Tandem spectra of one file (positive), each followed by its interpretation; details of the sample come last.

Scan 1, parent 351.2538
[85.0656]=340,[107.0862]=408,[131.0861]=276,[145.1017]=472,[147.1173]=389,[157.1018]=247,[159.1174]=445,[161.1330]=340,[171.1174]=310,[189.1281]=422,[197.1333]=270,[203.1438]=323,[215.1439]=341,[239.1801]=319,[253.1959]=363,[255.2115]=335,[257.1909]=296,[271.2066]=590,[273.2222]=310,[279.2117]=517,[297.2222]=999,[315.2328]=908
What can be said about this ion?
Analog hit: cholic acid | CC(CCC(=O)O)C1CCC2C3C(O)CC4CC(O)CCC4(C)C3CC(O)C12C | [M+H]+ | delta -58.0419 | -C3H6O. Ion C21H35O4+, neutral C21H34O4. The scaffold is a hypothesis. Eluted at 827 s.
Peak formulas, by exact mass: m/z 107.0862 C8H11+ | m/z 131.0861 C10H11+ | m/z 145.1017 C11H13+ | m/z 147.1173 C11H15+ | m/z 157.1018 C12H13+ | m/z 159.1174 C12H15+ | m/z 161.1330 C12H17+ | m/z 171.1174 C13H15+ | m/z 189.1281 C13H17O+ | m/z 203.1438 C14H19O+ | m/z 279.2117 C21H27+ (loss of H8O4) | m/z 297.2222 C21H29O+ (loss of 3 H2O) | m/z 315.2328 C21H31O2+ (loss of 2 H2O)

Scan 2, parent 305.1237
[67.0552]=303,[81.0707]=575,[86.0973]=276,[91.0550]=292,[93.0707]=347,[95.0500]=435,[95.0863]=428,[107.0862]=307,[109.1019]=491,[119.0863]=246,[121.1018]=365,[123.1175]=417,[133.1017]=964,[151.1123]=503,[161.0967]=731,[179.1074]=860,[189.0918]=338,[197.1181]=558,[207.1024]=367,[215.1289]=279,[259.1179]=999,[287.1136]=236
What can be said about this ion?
C13H21O8+ fits the precursor and fragments; [M+H]+ of C13H20O8. Structure not assigned. Eluted at 845 s.
Peak formulas, by exact mass: m/z 67.0552 C5H7+ | m/z 81.0707 C6H9+ | m/z 91.0550 C7H7+ | m/z 93.0707 C7H9+ | m/z 95.0500 C6H7O+ | m/z 95.0863 C7H11+ | m/z 107.0862 C8H11+ | m/z 109.1019 C8H13+ | m/z 119.0863 C9H11+ | m/z 121.1018 C9H13+ | m/z 123.1175 C9H15+ | m/z 133.1017 C10H13+ | m/z 151.1123 C10H15O+ | m/z 161.0967 C11H13O+ | m/z 179.1074 C11H15O2+ | m/z 189.0918 C12H13O2+ | m/z 197.1181 C11H17O3+ | m/z 207.1024 C12H15O3+ (loss of CH6O5) | m/z 215.1289 C11H19O4+ (loss of C2H2O4) | m/z 259.1179 C12H19O6+ (loss of CH2O2) | m/z 287.1136 C13H19O7+ (loss of H2O)

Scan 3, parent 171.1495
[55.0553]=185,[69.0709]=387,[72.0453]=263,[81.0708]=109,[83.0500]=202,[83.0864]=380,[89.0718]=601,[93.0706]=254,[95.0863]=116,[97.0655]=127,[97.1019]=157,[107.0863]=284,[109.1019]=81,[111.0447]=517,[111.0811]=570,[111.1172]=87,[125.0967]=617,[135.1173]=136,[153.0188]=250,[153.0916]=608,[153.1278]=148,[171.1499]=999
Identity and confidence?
Ion C9H19N2O+, likely [M+H]+ of C9H18N2O; structure open. Confidence 0.97. Eluted at 845 s.
Candidates for C9H18N2O [M+H]+, with the chance of each: 3-Cyclohexyl-1,1-dimethylurea, CN(C)C(=O)NC1CCCCC1, p=0.11 | none of these, p=0.89
Peak formulas, by exact mass: m/z 55.0553 C4H7+ | m/z 69.0709 C5H9+ | m/z 72.0453 C3H6NO+ (loss of C6H13N) | m/z 81.0708 C6H9+ (loss of C3H10N2O) | m/z 83.0500 C5H7O+ (loss of C4H12N2) | m/z 83.0864 C6H11+ (loss of C3H8N2O) | m/z 89.0718 C3H9N2O+ (loss of C6H10) | m/z 93.0706 C7H9+ (loss of C2H10N2O) | m/z 95.0863 C7H11+ (loss of C2H8N2O) | m/z 97.0655 C6H9O+ (loss of C3H10N2) | m/z 97.1019 C7H13+ (loss of C2H6N2O) | m/z 107.0863 C8H11+ (loss of CH8N2O) | m/z 109.1019 C8H13+ (loss of CH6N2O) | m/z 111.0811 C7H11O+ (loss of C2H8N2) | m/z 111.1172 C8H15+ (loss of CH4N2O) | m/z 125.0967 C8H13O+ (loss of CH6N2) | m/z 171.1499 precursor

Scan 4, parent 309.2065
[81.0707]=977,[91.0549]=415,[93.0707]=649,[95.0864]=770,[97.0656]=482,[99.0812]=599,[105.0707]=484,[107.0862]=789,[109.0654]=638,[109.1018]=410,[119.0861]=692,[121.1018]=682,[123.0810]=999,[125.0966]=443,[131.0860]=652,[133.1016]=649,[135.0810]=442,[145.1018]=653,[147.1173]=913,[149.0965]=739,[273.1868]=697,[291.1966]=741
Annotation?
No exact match. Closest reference: FA 18:3;O2 ([M+H-H2O]+ 293.2111), shifted by +15.9949 (+O). Ion formula C18H29O4+. Likely change: an extra oxygen (hydroxylated or oxidized form). The link is tentative. Eluted at 852 s.
Peak formulas, by exact mass: m/z 81.0707 C6H9+ | m/z 91.0549 C7H7+ | m/z 93.0707 C7H9+ | m/z 95.0864 C7H11+ | m/z 97.0656 C6H9O+ | m/z 99.0812 C6H11O+ | m/z 105.0707 C8H9+ | m/z 107.0862 C8H11+ | m/z 109.0654 C7H9O+ | m/z 109.1018 C8H13+ | m/z 119.0861 C9H11+ | m/z 121.1018 C9H13+ | m/z 123.0810 C8H11O+ | m/z 125.0966 C8H13O+ | m/z 131.0860 C10H11+ | m/z 133.1016 C10H13+ | m/z 135.0810 C9H11O+ | m/z 145.1018 C11H13+ | m/z 147.1173 C11H15+ | m/z 149.0965 C10H13O+ | m/z 291.1966 C18H27O3+ (loss of H2O)

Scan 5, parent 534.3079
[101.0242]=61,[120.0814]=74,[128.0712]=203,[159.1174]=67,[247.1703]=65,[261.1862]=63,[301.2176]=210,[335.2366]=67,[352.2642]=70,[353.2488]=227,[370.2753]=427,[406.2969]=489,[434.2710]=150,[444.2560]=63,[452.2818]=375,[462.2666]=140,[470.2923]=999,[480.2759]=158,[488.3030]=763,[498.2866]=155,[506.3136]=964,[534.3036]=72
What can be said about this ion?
Tentative composition C29H44NO8+. Confidence 0.89. Eluted at 857 s.
Peak formulas, by exact mass: m/z 101.0242 C4H5O3+ | m/z 120.0814 C8H10N+ | m/z 128.0712 C6H10NO2+ | m/z 159.1174 C12H15+ | m/z 247.1703 C16H23O2+ | m/z 261.1862 C17H25O2+ | m/z 301.2176 C20H29O2+ | m/z 352.2642 C24H34NO+ | m/z 353.2488 C24H33O2+ | m/z 370.2753 C24H36NO2+ | m/z 406.2969 C24H40NO4+ | m/z 434.2710 C28H36NO3+ | m/z 444.2560 C29H34NO3+ (loss of H10O5) | m/z 452.2818 C28H38NO4+ (loss of CH6O4) | m/z 462.2666 C29H36NO4+ (loss of H8O4) | m/z 470.2923 C28H40NO5+ (loss of CH2O2 + H2O) | m/z 480.2759 C29H38NO5+ (loss of 3 H2O) | m/z 488.3030 C28H42NO6+ (loss of CH2O2) | m/z 498.2866 C29H40NO6+ (loss of 2 H2O) | m/z 506.3136 C28H44NO7+ (loss of CO) | m/z 534.3036 precursor

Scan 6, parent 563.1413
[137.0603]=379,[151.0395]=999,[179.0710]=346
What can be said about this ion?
Tentative composition C26H27O14+. Confidence 0.59. Eluted at 857 s.
Peak formulas, by exact mass: m/z 137.0603 C8H9O2+ | m/z 151.0395 C8H7O3+ | m/z 179.0710 C10H11O3+

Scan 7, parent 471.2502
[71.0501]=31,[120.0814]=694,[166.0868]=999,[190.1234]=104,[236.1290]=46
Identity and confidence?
Composition C26H35N2O6+; not identified further. Likely class: Carboxylic acids and derivatives. Confidence 1.00. Eluted at 863 s.
Candidates for C13H17NO3 [2M+H]+, with the chance of each: Phe-C4:0, CCCC(=O)NC(Cc1ccccc1)C(=O)O, p=0.30 | 2-(2-methylpropanoylamino)-3-phenylpropanoic acid, CC(C)C(=O)NC(Cc1ccccc1)C(=O)O, p=0.19 | none of these, p=0.51
Peak formulas, by exact mass: m/z 120.0814 C8H10N+ | m/z 166.0868 C9H12NO2+ | m/z 190.1234 C12H16NO+ | m/z 236.1290 C13H18NO3+

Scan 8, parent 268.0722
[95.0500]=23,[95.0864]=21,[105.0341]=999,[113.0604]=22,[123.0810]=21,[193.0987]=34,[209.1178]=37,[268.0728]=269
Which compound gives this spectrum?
Unassigned. Eluted at 864 s.

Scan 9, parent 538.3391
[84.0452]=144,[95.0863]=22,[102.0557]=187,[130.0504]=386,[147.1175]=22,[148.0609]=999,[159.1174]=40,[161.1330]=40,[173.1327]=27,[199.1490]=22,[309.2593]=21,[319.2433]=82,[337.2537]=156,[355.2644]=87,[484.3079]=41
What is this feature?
Ion C29H48NO8+, likely [M+H]+ of C29H47NO8; structure open. Confidence 0.96. Eluted at 872 s.
Peak formulas, by exact mass: m/z 84.0452 C4H6NO+ | m/z 102.0557 C4H8NO2+ | m/z 130.0504 C5H8NO3+ | m/z 148.0609 C5H10NO4+ | m/z 159.1174 C12H15+ | m/z 355.2644 C24H35O2+ | m/z 484.3079 C29H42NO5+ (loss of 3 H2O)

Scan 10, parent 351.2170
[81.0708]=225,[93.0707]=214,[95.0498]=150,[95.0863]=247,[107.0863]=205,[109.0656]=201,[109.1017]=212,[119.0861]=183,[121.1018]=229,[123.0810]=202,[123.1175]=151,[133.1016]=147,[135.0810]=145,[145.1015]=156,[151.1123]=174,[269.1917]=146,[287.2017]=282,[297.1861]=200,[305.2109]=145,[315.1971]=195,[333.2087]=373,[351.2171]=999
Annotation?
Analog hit: FA 18:2;O3 | [M+H-2H2O]+ | delta +58.0055 | +C2H2O2. Ion formula C20H31O5+. The formula is firmer than the structure. Eluted at 874 s.
Peak formulas, by exact mass: m/z 81.0708 C6H9+ | m/z 93.0707 C7H9+ | m/z 95.0498 C6H7O+ | m/z 95.0863 C7H11+ | m/z 107.0863 C8H11+ | m/z 109.0656 C7H9O+ | m/z 109.1017 C8H13+ | m/z 119.0861 C9H11+ | m/z 121.1018 C9H13+ | m/z 123.0810 C8H11O+ | m/z 123.1175 C9H15+ | m/z 133.1016 C10H13+ | m/z 135.0810 C9H11O+ | m/z 145.1015 C11H13+ | m/z 151.1123 C10H15O+ | m/z 287.2017 C19H27O2+ (loss of CH2O2 + H2O) | m/z 297.1861 C20H25O2+ (loss of 3 H2O) | m/z 315.1971 C20H27O3+ (loss of 2 H2O) | m/z 333.2087 C20H29O4+ (loss of H2O) | m/z 351.2171 precursor

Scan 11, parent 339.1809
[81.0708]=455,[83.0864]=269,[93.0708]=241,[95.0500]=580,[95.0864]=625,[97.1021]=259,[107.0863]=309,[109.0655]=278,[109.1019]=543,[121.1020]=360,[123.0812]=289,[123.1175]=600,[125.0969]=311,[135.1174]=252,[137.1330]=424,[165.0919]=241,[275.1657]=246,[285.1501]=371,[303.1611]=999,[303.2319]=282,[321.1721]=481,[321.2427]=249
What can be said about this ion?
Composition C18H27O6+; not identified further. Confidence 1.00. Eluted at 878 s.
Peak formulas, by exact mass: m/z 81.0708 C6H9+ | m/z 83.0864 C6H11+ | m/z 93.0708 C7H9+ | m/z 95.0500 C6H7O+ | m/z 95.0864 C7H11+ | m/z 97.1021 C7H13+ | m/z 107.0863 C8H11+ | m/z 109.0655 C7H9O+ | m/z 109.1019 C8H13+ | m/z 121.1020 C9H13+ | m/z 123.0812 C8H11O+ | m/z 123.1175 C9H15+ | m/z 125.0969 C8H13O+ | m/z 135.1174 C10H15+ | m/z 137.1330 C10H17+ | m/z 165.0919 C10H13O2+ | m/z 275.1657 C17H23O3+ (loss of CH2O2 + H2O) | m/z 285.1501 C18H21O3+ (loss of 3 H2O) | m/z 303.1611 C18H23O4+ (loss of 2 H2O) | m/z 321.1721 C18H25O5+ (loss of H2O)

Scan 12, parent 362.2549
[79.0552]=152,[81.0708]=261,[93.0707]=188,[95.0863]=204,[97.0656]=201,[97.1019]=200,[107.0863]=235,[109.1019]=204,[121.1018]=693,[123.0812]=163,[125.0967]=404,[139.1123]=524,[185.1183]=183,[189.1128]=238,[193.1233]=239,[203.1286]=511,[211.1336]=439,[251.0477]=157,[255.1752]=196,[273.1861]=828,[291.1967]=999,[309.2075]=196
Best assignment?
Ion C18H36NO6+, likely [M+NH4]+ of C18H32O6; structure open. Confidence 0.99. Eluted at 879 s.
Candidates for C18H32O6 [M+NH4]+, with the chance of each: delta14-10-PhytoF, CCC(O)C=CC1OC(C(O)CCCCCCCC(=O)O)CC1O, p=0.07 | delta14-9-PhytoF, CCC(O)C=CC(O)C1CC(O)C(CCCCCCCC(=O)O)O1, p=0.07 | FA 18:2+4O, CCC(O)C1CC(O)C(C=CC(O)CCCCCCCC(=O)O)O1, p=0.04 | 9-hydroxy-10-oxooctadecanedioic acid, O=C(O)CCCCCCCC(=O)C(O)CCCCCCCC(=O)O, p=0.03 | none of these, p=0.79
Peak formulas, by exact mass: m/z 79.0552 C6H7+ | m/z 81.0708 C6H9+ | m/z 93.0707 C7H9+ | m/z 95.0863 C7H11+ | m/z 97.0656 C6H9O+ | m/z 97.1019 C7H13+ | m/z 107.0863 C8H11+ | m/z 109.1019 C8H13+ | m/z 121.1018 C9H13+ | m/z 123.0812 C8H11O+ | m/z 125.0967 C8H13O+ | m/z 139.1123 C9H15O+ | m/z 185.1183 C10H17O3+ | m/z 189.1128 C9H17O4+ | m/z 193.1233 C12H17O2+ | m/z 203.1286 C10H19O4+ | m/z 273.1861 C18H25O2+ (loss of H11NO4) | m/z 291.1967 C18H27O3+ (loss of H9NO3) | m/z 309.2075 C18H29O4+ (loss of 2 H2O + NH3)

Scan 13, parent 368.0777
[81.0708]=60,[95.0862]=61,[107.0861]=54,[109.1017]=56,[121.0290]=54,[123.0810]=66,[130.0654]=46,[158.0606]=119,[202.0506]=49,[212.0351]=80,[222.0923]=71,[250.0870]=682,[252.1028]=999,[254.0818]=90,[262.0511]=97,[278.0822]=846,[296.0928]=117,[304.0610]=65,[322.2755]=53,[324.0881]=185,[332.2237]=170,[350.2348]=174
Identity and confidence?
Composition C19H14NO7+; not identified further. Confidence 0.99. Eluted at 890 s.
Peak formulas, by exact mass: m/z 121.0290 C7H5O2+ | m/z 130.0654 C9H8N+ | m/z 158.0606 C10H8NO+ | m/z 202.0506 C11H8NO3+ | m/z 222.0923 C15H12NO+ | m/z 250.0870 C16H12NO2+ | m/z 252.1028 C16H14NO2+ | m/z 254.0818 C15H12NO3+ | m/z 278.0822 C17H12NO3+ (loss of C2H2O4) | m/z 296.0928 C17H14NO4+ (loss of C2O3) | m/z 304.0610 C18H10NO4+ (loss of CH2O2 + H2O) | m/z 324.0881 C18H14NO5+ (loss of CO2)

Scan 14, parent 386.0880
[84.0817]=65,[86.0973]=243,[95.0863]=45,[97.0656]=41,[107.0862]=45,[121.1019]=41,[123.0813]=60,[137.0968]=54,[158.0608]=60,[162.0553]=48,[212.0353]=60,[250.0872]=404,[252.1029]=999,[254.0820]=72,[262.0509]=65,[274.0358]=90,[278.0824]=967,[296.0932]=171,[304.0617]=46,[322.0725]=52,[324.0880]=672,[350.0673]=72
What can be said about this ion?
Composition C19H16NO8+; not identified further. Confidence 0.99. Eluted at 891 s.
Peak formulas, by exact mass: m/z 97.0656 C6H9O+ | m/z 158.0608 C10H8NO+ | m/z 162.0553 C9H8NO2+ | m/z 250.0872 C16H12NO2+ | m/z 252.1029 C16H14NO2+ | m/z 254.0820 C15H12NO3+ | m/z 274.0358 C13H8NO6+ | m/z 278.0824 C17H12NO3+ | m/z 296.0932 C17H14NO4+ (loss of C2H2O4) | m/z 304.0617 C18H10NO4+ (loss of CH6O4) | m/z 322.0725 C18H12NO5+ (loss of CH2O2 + H2O) | m/z 324.0880 C18H14NO5+ (loss of CH2O3) | m/z 350.0673 C19H12NO6+ (loss of 2 H2O)

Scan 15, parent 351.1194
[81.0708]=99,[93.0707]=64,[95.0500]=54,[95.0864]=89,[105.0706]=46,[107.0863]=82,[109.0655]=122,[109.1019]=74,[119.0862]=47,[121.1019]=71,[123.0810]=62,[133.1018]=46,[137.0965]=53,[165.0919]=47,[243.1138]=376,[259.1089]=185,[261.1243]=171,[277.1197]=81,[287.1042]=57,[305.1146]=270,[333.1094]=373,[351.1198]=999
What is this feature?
Tentative composition C16H19N2O7+. Confidence 0.88. Eluted at 892 s.
Peak formulas, by exact mass: m/z 81.0708 C6H9+ | m/z 93.0707 C7H9+ | m/z 95.0500 C6H7O+ | m/z 95.0864 C7H11+ | m/z 105.0706 C8H9+ | m/z 107.0863 C8H11+ | m/z 109.0655 C7H9O+ | m/z 109.1019 C8H13+ | m/z 119.0862 C9H11+ | m/z 121.1019 C9H13+ | m/z 123.0810 C8H11O+ | m/z 133.1018 C10H13+ | m/z 137.0965 C9H13O+ | m/z 165.0919 C10H13O2+ | m/z 243.1138 C14H15N2O2+ | m/z 259.1089 C14H15N2O3+ (loss of C2H4O4) | m/z 261.1243 C14H17N2O3+ (loss of C2H2O4) | m/z 277.1197 C14H17N2O4+ (loss of C2H2O3) | m/z 287.1042 C15H15N2O4+ (loss of CH2O2 + H2O) | m/z 305.1146 C15H17N2O5+ (loss of CH2O2) | m/z 333.1094 C16H17N2O6+ (loss of H2O) | m/z 351.1198 precursor

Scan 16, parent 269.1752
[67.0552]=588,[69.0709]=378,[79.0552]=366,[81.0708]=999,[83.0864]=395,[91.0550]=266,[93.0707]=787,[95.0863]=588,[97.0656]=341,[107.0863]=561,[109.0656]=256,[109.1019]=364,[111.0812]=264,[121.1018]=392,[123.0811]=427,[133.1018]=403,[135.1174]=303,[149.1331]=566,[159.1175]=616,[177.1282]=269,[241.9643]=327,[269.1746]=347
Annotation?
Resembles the [M+H-H2O]+ spectrum of FA 18:2;O3 (m/z 311.2217); the precursor differs by -C3H6. That gives C15H25O4+. The formula is firmer than the structure. Eluted at 898 s.
Peak formulas, by exact mass: m/z 67.0552 C5H7+ | m/z 69.0709 C5H9+ | m/z 79.0552 C6H7+ | m/z 81.0708 C6H9+ | m/z 83.0864 C6H11+ | m/z 91.0550 C7H7+ | m/z 93.0707 C7H9+ | m/z 95.0863 C7H11+ | m/z 97.0656 C6H9O+ | m/z 107.0863 C8H11+ | m/z 109.0656 C7H9O+ | m/z 109.1019 C8H13+ | m/z 111.0812 C7H11O+ | m/z 121.1018 C9H13+ | m/z 123.0811 C8H11O+ | m/z 133.1018 C10H13+ | m/z 135.1174 C10H15+ | m/z 149.1331 C11H17+ | m/z 159.1175 C12H15+ | m/z 177.1282 C12H17O+ (loss of C3H8O3) | m/z 269.1746 precursor

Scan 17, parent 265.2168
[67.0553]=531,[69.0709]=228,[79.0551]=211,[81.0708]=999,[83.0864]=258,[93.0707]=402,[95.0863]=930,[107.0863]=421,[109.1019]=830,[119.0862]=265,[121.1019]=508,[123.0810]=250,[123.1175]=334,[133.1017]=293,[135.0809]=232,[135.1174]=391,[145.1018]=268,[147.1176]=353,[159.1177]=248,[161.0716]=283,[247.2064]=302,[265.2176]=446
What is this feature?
Composition C17H29O2+; not identified further. Confidence 1.00. Eluted at 902 s.
Peak formulas, by exact mass: m/z 67.0553 C5H7+ | m/z 69.0709 C5H9+ | m/z 79.0551 C6H7+ | m/z 81.0708 C6H9+ | m/z 83.0864 C6H11+ | m/z 93.0707 C7H9+ | m/z 95.0863 C7H11+ | m/z 107.0863 C8H11+ | m/z 109.1019 C8H13+ | m/z 119.0862 C9H11+ | m/z 121.1019 C9H13+ | m/z 123.0810 C8H11O+ | m/z 123.1175 C9H15+ | m/z 133.1017 C10H13+ | m/z 135.0809 C9H11O+ | m/z 135.1174 C10H15+ | m/z 145.1018 C11H13+ | m/z 147.1176 C11H15+ | m/z 247.2064 C17H27O+ (loss of H2O) | m/z 265.2176 precursor

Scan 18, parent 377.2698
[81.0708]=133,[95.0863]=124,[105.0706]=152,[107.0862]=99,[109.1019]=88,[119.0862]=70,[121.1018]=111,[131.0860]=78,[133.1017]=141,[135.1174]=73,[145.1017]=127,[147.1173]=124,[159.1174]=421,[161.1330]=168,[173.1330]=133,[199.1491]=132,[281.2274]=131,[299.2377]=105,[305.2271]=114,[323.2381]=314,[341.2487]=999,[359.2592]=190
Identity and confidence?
C23H38O5, [M+H-H2O]+: CC(CC(=O)O)C1CCC2C3C(O)CC4CC(O)CCC4(C)C3CC(O)C12C or an isomer (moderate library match). Eluted at 904 s.
Peak formulas, by exact mass: m/z 105.0706 C8H9+ | m/z 107.0862 C8H11+ | m/z 119.0862 C9H11+ | m/z 121.1018 C9H13+ | m/z 131.0860 C10H11+ | m/z 133.1017 C10H13+ | m/z 145.1017 C11H13+ | m/z 147.1173 C11H15+ | m/z 159.1174 C12H15+ | m/z 161.1330 C12H17+ | m/z 173.1330 C13H17+ | m/z 199.1491 C15H19+ | m/z 281.2274 C21H29+ (loss of C2H8O4) | m/z 305.2271 C23H29+ (loss of H8O4) | m/z 323.2381 C23H31O+ (loss of 3 H2O) | m/z 341.2487 C23H33O2+ (loss of 2 H2O) | m/z 359.2592 C23H35O3+ (loss of H2O)

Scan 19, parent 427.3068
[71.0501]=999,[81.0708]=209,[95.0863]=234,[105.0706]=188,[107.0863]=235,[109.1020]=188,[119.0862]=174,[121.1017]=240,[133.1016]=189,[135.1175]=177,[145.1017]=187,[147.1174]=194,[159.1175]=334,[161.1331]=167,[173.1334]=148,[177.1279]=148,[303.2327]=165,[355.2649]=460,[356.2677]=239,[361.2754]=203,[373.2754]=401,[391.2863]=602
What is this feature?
Tentative composition C24H43O6+. Confidence 0.84. Eluted at 904 s.
Peak formulas, by exact mass: m/z 71.0501 C4H7O+ | m/z 81.0708 C6H9+ | m/z 95.0863 C7H11+ | m/z 105.0706 C8H9+ | m/z 107.0863 C8H11+ | m/z 109.1020 C8H13+ | m/z 119.0862 C9H11+ | m/z 121.1017 C9H13+ | m/z 133.1016 C10H13+ | m/z 135.1175 C10H15+ | m/z 145.1017 C11H13+ | m/z 147.1174 C11H15+ | m/z 159.1175 C12H15+ | m/z 161.1331 C12H17+ | m/z 173.1334 C13H17+ | m/z 177.1279 C12H17O+ | m/z 355.2649 C24H35O2+ (loss of H8O4) | m/z 361.2754 C23H37O3+ (loss of CH6O3) | m/z 373.2754 C24H37O3+ (loss of 3 H2O) | m/z 391.2863 C24H39O4+ (loss of 2 H2O)

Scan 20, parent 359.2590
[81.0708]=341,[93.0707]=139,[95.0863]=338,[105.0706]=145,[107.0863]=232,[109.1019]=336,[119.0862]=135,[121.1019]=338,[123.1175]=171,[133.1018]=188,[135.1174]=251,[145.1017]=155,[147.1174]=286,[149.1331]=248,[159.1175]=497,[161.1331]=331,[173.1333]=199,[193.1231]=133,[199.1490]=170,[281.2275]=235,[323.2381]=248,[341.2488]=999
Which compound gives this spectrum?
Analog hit: ChenoDeoxyCholic acid | CC(CCC(=O)O)C1CCC2C3C(O)CC4CC(O)CCC4(C)C3CCC12C | [M+H-H2O]+ | delta -16.0313 | -CH4. That gives C23H35O3+. The formula is firmer than the structure. Possibly an in-source product of scan 18. Eluted at 905 s.
Peak formulas, by exact mass: m/z 81.0708 C6H9+ | m/z 93.0707 C7H9+ | m/z 95.0863 C7H11+ | m/z 105.0706 C8H9+ | m/z 107.0863 C8H11+ | m/z 109.1019 C8H13+ | m/z 119.0862 C9H11+ | m/z 121.1019 C9H13+ | m/z 123.1175 C9H15+ | m/z 133.1018 C10H13+ | m/z 135.1174 C10H15+ | m/z 145.1017 C11H13+ | m/z 147.1174 C11H15+ | m/z 149.1331 C11H17+ | m/z 159.1175 C12H15+ | m/z 161.1331 C12H17+ | m/z 173.1333 C13H17+ | m/z 193.1231 C12H17O2+ | m/z 199.1490 C15H19+ | m/z 323.2381 C23H31O+ (loss of 2 H2O) | m/z 341.2488 C23H33O2+ (loss of H2O)

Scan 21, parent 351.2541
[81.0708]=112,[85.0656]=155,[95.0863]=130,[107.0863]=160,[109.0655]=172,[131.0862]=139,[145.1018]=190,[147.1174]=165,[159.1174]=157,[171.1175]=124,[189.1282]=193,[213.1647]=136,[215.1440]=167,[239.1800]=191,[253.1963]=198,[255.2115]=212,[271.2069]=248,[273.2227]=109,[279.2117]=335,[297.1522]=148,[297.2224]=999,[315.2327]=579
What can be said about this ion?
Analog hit: Alfaxalone | CC(=O)C1CCC2C3CCC4CC(O)CCC4(C)C3C(=O)CC12C | [M+H]+ | delta +18.0106 | +H2O. Ion formula C21H35O4+. The scaffold is a hypothesis. Eluted at 908 s.
Peak formulas, by exact mass: m/z 81.0708 C6H9+ | m/z 85.0656 C5H9O+ | m/z 95.0863 C7H11+ | m/z 107.0863 C8H11+ | m/z 109.0655 C7H9O+ | m/z 131.0862 C10H11+ | m/z 145.1018 C11H13+ | m/z 147.1174 C11H15+ | m/z 159.1174 C12H15+ | m/z 171.1175 C13H15+ | m/z 189.1282 C13H17O+ | m/z 255.2115 C19H27+ (loss of C2H8O4) | m/z 273.2227 C19H29O+ (loss of C2H6O3) | m/z 279.2117 C21H27+ (loss of H8O4) | m/z 297.2224 C21H29O+ (loss of 3 H2O) | m/z 315.2327 C21H31O2+ (loss of 2 H2O)

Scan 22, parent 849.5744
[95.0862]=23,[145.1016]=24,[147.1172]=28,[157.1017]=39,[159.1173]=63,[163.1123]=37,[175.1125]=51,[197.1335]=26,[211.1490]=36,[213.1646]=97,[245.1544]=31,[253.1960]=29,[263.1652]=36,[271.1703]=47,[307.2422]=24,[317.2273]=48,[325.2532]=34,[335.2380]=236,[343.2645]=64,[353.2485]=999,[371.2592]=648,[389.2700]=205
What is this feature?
Composition C48H81O12+; not identified further. Likely class: Steroids and steroid derivatives. Confidence 1.00. Eluted at 911 s.
Candidates for C24H40O6 [2M+H]+, with the chance of each: CC(CCC(=O)O)C1CCC2C3C(O)C(O)C4CC(O)CCC4(C)C3CC(O)C12C, p=0.30 | 1beta-Hydroxycholic acid, CC(CCC(=O)O)C1CCC2C3C(O)CC4CC(O)CC(O)C4(C)C3CC(O)C12C, p=0.07 | 2b-Hydroxycholate, CC(CCC(=O)O)C1CCC2C3C(O)CC4CC(O)C(O)CC4(C)C3CC(O)C12C, p=0.06 | CC(CCC(=O)O)C1CCC2C3C(O)CC4(O)CC(O)CCC4(C)C3CC(O)C12C, p=0.04 | none of these, p=0.53
Peak formulas, by exact mass: m/z 159.1173 C12H15+ | m/z 175.1125 C12H15O+ | m/z 213.1646 C16H21+ | m/z 271.1703 C18H23O2+ | m/z 317.2273 C24H29+ | m/z 335.2380 C24H31O+ | m/z 343.2645 C23H35O2+ | m/z 353.2485 C24H33O2+ | m/z 371.2592 C24H35O3+ | m/z 389.2700 C24H37O4+

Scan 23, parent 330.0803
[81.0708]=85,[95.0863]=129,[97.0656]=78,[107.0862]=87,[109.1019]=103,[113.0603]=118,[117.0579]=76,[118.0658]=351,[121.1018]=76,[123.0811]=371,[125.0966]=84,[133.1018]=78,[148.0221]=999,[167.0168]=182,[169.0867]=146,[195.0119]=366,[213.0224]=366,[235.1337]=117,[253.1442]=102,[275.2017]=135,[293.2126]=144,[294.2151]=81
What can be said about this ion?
Ion C17H16NO4S+, likely [M+H]+ of C17H15NO4S; structure open. Confidence 0.98. Eluted at 912 s.
Peak formulas, by exact mass: m/z 81.0708 C6H9+ | m/z 95.0863 C7H11+ | m/z 97.0656 C6H9O+ | m/z 107.0862 C8H11+ | m/z 113.0603 C6H9O2+ | m/z 118.0658 C8H8N+ | m/z 123.0811 C8H11O+ | m/z 148.0221 C8H6NS+ | m/z 167.0168 C8H7O2S+ | m/z 195.0119 C9H7O3S+ | m/z 213.0224 C9H9O4S+

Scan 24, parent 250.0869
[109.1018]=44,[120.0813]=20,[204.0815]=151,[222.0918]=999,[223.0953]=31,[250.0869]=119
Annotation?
Ion C16H12NO2+, likely [M+H]+ of C16H11NO2; structure open. Confidence 0.99. Eluted at 923 s.
Peak formulas, by exact mass: m/z 204.0815 C15H10N+ (loss of CH2O2) | m/z 222.0918 C15H12NO+ (loss of CO) | m/z 250.0869 precursor

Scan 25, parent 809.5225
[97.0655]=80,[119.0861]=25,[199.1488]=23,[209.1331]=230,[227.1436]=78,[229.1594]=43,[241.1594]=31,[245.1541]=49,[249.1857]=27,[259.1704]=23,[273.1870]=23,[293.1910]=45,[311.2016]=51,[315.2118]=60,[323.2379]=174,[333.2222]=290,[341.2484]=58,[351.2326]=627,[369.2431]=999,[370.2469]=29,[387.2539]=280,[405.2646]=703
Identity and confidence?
Composition C48H73O10+; not identified further. Confidence 0.96. Eluted at 933 s.
Peak formulas, by exact mass: m/z 97.0655 C6H9O+ | m/z 209.1331 C16H17+ | m/z 227.1436 C16H19O+ | m/z 229.1594 C16H21O+ | m/z 245.1541 C16H21O2+ | m/z 293.1910 C21H25O+ | m/z 311.2016 C21H27O2+ | m/z 315.2118 C24H27+ | m/z 323.2379 C23H31O+ | m/z 333.2222 C24H29O+ | m/z 341.2484 C23H33O2+ | m/z 351.2326 C24H31O2+ | m/z 369.2431 C24H33O3+ | m/z 387.2539 C24H35O4+ | m/z 405.2646 C24H37O5+

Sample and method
Organism or sample type: Mus musculus
Acquired on: Q-Exactive
Preparation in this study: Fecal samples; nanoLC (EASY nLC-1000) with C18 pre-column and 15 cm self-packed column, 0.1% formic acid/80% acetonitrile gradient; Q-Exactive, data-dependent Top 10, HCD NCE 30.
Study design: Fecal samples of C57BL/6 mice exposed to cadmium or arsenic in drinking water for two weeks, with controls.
Strain: C57BL/6
Time: 2 weeks exposure
Material: feces
Medium: drinking water
Method: nanoLC Q-Exactive positive DDA
Project: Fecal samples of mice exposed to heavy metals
